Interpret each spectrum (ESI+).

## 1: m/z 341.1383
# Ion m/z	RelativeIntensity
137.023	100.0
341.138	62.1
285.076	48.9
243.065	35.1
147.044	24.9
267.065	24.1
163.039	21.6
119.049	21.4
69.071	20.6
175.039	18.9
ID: Composition C20H21O5+; not identified further. Confidence 1.00. CE 27.5.
Peak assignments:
  341.138 C20H21O5+ precursor
  285.076 C16H13O5+ loss of C4H8
  267.065 C16H11O4+ loss of C4H10O
  243.065 C14H11O4+ loss of C6H10O
  175.039 C10H7O3+
  163.039 C9H7O3+
  147.044 C9H7O2+
  137.023 C7H5O3+
  119.049 C8H7O+
  69.071 C5H9+

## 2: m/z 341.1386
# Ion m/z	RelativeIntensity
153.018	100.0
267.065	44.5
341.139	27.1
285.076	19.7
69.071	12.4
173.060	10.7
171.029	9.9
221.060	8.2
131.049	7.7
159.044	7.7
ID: C20H20O5, [M+H]+: 5,7-dihydroxy-2-[4-hydroxy-3-(3-methylbut-2-enyl)phenyl]-2,3-dihydrochromen-4-one or an isomer (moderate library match). CC(C)=CCc1cc(C2CC(=O)c3c(O)cc(O)cc3O2)ccc1O. CE 27.5.
Peak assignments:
  341.139 C20H21O5+ precursor
  285.076 C16H13O5+ loss of C4H8
  267.065 C16H11O4+ loss of C4H10O
  173.060 C11H9O2+
  171.029 C7H7O5+
  159.044 C10H7O2+
  153.018 C7H5O4+
  131.049 C9H7O+

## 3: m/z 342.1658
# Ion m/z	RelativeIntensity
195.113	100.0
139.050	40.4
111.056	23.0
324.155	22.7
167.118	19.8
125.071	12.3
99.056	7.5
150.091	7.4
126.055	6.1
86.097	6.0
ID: Likely formula C15H23N3O6 ([M+H]+, ion C15H24N3O6+). Confidence 0.89. CE 27.5.
Peak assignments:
  324.155 C15H22N3O5+ loss of H2O
  195.113 C10H15N2O2+
  167.118 C9H15N2O+
  150.091 C9H12NO+
  139.050 C6H7N2O2+
  126.055 C6H8NO2+
  125.071 C6H9N2O+
  111.056 C5H7N2O+
  99.056 C4H7N2O+
  86.097 C5H12N+

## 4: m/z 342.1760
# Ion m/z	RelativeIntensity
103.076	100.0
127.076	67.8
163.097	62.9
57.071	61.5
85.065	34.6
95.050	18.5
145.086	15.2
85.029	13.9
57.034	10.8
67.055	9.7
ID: Likely formula C13H24O9 ([M+NH4]+, ion C13H28NO9+). Confidence 0.95. CE 27.5.
Peak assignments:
  163.097 C7H15O4+
  145.086 C7H13O3+
  127.076 C7H11O2+
  103.076 C5H11O2+
  95.050 C6H7O+
  85.065 C5H9O+
  85.029 C4H5O2+
  67.055 C5H7+
  57.071 C4H9+
  57.034 C3H5O+

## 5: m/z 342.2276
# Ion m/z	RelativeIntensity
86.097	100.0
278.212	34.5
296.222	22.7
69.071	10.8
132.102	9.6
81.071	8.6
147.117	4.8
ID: Likely formula C18H31NO5 ([M+H]+, ion C18H32NO5+). Class: Carboxylic acids and derivatives. Confidence 0.97. CE 27.5.
Peak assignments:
  296.222 C17H30NO3+ loss of CH2O2
  278.212 C17H28NO2+ loss of CH2O2 + H2O
  147.117 C11H15+
  132.102 C6H14NO2+
  86.097 C5H12N+
  81.071 C6H9+
  69.071 C5H9+

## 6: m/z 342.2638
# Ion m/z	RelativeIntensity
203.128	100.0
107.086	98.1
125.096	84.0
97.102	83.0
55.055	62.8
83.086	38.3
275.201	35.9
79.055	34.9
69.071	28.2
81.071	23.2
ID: Likely formula C19H32O4 ([M+NH4]+, ion C19H36NO4+). Confidence 0.96. CE 27.5.
Peak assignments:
  275.201 C18H27O2+ loss of CH9NO2
  203.128 C10H19O4+
  125.096 C8H13O+
  107.086 C8H11+
  97.102 C7H13+
  83.086 C6H11+
  81.071 C6H9+
  79.055 C6H7+
  69.071 C5H9+
  55.055 C4H7+

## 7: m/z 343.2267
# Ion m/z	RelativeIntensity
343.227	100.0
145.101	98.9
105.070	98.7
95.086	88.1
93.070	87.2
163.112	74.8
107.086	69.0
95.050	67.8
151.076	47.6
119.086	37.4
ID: Composition C22H31O3+; not identified further. Confidence 1.00. CE 27.5.
Peak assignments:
  343.227 C22H31O3+ precursor
  163.112 C11H15O+
  151.076 C9H11O2+
  145.101 C11H13+
  119.086 C9H11+
  107.086 C8H11+
  105.070 C8H9+
  95.086 C7H11+
  95.050 C6H7O+
  93.070 C7H9+

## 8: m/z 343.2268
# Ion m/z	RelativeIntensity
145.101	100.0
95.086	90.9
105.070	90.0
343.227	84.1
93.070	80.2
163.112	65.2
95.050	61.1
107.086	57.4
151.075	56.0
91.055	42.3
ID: Composition C22H31O3+; not identified further. Confidence 1.00. CE 27.5.
Peak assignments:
  343.227 C22H31O3+ precursor
  163.112 C11H15O+
  151.075 C9H11O2+
  145.101 C11H13+
  107.086 C8H11+
  105.070 C8H9+
  95.086 C7H11+
  95.050 C6H7O+
  93.070 C7H9+
  91.055 C7H7+

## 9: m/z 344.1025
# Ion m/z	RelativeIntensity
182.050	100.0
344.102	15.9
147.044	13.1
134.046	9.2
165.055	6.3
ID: Likely formula C12H17N5O5S ([M+H]+, ion C12H18N5O5S+). Class: Purine nucleosides. Confidence 0.94. CE 27.5.
Peak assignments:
  344.102 C12H18N5O5S+ precursor
  182.050 C6H8N5S+
  165.055 C9H9O3+
  147.044 C9H7O2+
  134.046 C5H4N5+
Candidates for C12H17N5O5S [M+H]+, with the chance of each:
  CSc1nc(N)c2ncn(C3OC(CO)C(O)C(O)C3O)c2n1 (in silico): 0.09
  CSc1nc(N)c2ncn(C3OC(C(O)CO)C(O)C3O)c2n1 (in silico): 0.07
  CSc1nc(N)nc2c1ncn2C1OC(CO)C(O)C(O)C1O (in silico): 0.04
  other: 0.80

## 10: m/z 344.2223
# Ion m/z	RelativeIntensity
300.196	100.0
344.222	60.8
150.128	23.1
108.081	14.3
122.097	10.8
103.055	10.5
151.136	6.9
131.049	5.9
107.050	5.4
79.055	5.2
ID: Composition C21H30NO3+; not identified further. Confidence 0.97. CE 27.5.
Peak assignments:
  344.222 C21H30NO3+ precursor
  300.196 C19H26NO2+ loss of C2H4O
  150.128 C10H16N+
  131.049 C9H7O+
  122.097 C8H12N+
  108.081 C7H10N+
  107.050 C7H7O+
  103.055 C8H7+
  79.055 C6H7+

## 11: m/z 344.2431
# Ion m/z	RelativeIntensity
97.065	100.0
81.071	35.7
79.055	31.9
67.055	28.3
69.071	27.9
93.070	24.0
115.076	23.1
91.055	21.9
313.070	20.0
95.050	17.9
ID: Likely formula C18H30O5 ([M+NH4]+, ion C18H34NO5+). Confidence 0.96. CE 27.5.
Peak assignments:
  115.076 C6H11O2+
  97.065 C6H9O+
  95.050 C6H7O+
  93.070 C7H9+
  91.055 C7H7+
  81.071 C6H9+
  79.055 C6H7+
  69.071 C5H9+
  67.055 C5H7+

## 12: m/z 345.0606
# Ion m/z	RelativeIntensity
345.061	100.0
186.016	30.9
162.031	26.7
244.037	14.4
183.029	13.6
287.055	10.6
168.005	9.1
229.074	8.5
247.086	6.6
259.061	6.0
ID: Ion formula probably C17H13O8+. Confidence 0.83. CE 27.5.
Peak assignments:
  345.061 C17H13O8+ precursor
  287.055 C15H11O6+ loss of C2H2O2
  259.061 C14H11O5+ loss of C3H2O3
  244.037 C13H8O5+•
  186.016 C7H6O6+•
  183.029 C8H7O5+
  168.005 C7H4O5+•
  162.031 C9H6O3+•
Candidates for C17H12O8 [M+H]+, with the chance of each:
  Wharangin, COc1c(-c2ccc(O)c(O)c2)oc2c3c(cc(O)c2c1=O)OCO3: 0.09
  5,3',4'-Trihydroxy-3-methoxy-6,7-methylenedioxyflavone, COc1c(-c2ccc(O)c(O)c2)oc2cc3c(c(O)c2c1=O)OCO3: 0.03
  other: 0.88

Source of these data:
Organism listed for the study: Wisteria sinensis
MS platform: Q Exactive
Dataset: Reference metabolome of Wisteria sinensis, several tissues, redundant spectra removed
